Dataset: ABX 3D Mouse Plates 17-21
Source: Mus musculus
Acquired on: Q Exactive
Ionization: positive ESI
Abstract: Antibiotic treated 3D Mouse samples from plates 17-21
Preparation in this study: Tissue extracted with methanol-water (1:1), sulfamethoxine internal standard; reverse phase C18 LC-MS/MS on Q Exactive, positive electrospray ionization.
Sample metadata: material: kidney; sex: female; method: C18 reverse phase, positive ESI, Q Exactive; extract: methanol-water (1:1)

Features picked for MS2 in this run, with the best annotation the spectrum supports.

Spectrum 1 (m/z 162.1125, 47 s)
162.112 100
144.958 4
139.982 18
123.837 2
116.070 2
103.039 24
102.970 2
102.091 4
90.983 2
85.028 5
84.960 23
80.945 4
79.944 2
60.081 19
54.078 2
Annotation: Composition C7H16NO3+; not identified further.
Annotated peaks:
60.081 C3H10N+
85.028 C4H5O2+
102.091 C5H12NO+
103.039 C4H7O3+
116.070 C5H10NO2+
162.112 C7H16NO3+ precursor

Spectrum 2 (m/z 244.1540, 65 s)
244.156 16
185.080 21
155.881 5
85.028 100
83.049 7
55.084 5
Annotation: Composition C12H22NO4+; not identified further.
Annotated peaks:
83.049 C5H7O+
85.028 C4H5O2+
185.080 C9H13O4+
244.156 C12H22NO4+ precursor

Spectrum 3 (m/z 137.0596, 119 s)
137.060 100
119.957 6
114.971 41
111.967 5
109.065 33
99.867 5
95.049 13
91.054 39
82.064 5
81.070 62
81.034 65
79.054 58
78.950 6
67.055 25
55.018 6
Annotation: Composition C8H9O2+; not identified further.
Annotated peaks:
55.018 C3H3O+
67.055 C5H7+
79.054 C6H7+
81.034 C5H5O+
81.070 C6H9+
91.054 C7H7+
95.049 C6H7O+
109.065 C7H9O+
137.060 C8H9O2+ precursor

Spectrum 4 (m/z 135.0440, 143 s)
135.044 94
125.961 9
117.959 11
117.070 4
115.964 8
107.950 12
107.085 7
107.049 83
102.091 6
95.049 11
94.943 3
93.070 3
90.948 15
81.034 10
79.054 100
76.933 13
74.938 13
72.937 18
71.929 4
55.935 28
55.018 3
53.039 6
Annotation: Composition C8H7O2+; not identified further. Possibly formed in the source.
Annotated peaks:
53.039 C4H5+
79.054 C6H7+
81.034 C5H5O+
107.049 C7H7O+
135.044 C8H7O2+ precursor

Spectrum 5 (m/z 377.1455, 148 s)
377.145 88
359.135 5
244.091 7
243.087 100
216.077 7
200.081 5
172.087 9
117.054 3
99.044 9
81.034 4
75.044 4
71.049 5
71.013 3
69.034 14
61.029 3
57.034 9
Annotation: [M+H]+, C17H20N4O6, c1c(C)c(C)cc2c1nc1c(O)nc(=O)nc-1n2CC(O)C(O)C(O)CO, Riboflavin [level 2] No standard was run, so an isomer is possible.
Annotated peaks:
57.034 C3H5O+
61.029 C2H5O2+
69.034 C4H5O+
71.013 C3H3O2+
71.049 C4H7O+
75.044 C3H7O2+
81.034 C5H5O+
99.044 C5H7O2+
117.054 C5H9O3+
172.087 C10H10N3+
200.081 C11H10N3O+
216.077 C11H10N3O2+
243.087 C12H11N4O2+
359.135 C17H19N4O5+
377.145 C17H21N4O6+ precursor

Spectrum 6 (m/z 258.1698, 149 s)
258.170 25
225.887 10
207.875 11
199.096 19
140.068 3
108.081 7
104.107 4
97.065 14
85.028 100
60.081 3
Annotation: Lipid: CAR 6:1 (C13H23NO4, [M+H]+). The chain is known only by its carbons and double bonds.
Annotated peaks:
85.028 C4H5O2+
97.065 C6H9O+
108.081 C7H10N+
199.096 C10H15O4+
258.170 C13H24NO4+ precursor

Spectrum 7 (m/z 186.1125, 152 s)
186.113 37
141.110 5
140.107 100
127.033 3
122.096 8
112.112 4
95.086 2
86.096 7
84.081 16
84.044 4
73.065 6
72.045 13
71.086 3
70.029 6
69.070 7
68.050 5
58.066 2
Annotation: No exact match. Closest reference: 2-methyl-2-(piperidin-1-yl)propanoic acid, CC(C)(C(=O)O)N1CCCCC1 ([M+H]+ 172.1332), shifted by +13.9793 (+O -H2). Formula C9H15NO3, [M+H]+. The link is tentative.
Annotated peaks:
58.066 C3H8N+
69.070 C5H9+
70.029 C3H4NO+
72.045 C3H6NO+
84.044 C4H6NO+
84.081 C5H10N+
86.096 C5H12N+
140.107 C8H14NO+
186.113 C9H16NO3+ precursor

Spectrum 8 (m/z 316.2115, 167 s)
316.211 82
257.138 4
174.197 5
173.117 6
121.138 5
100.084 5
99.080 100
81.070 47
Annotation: Composition C16H30NO5+; not identified further.
Annotated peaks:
81.070 C6H9+
99.080 C6H11O+
173.117 C9H17O3+
257.138 C13H21O5+
316.211 C16H30NO5+ precursor
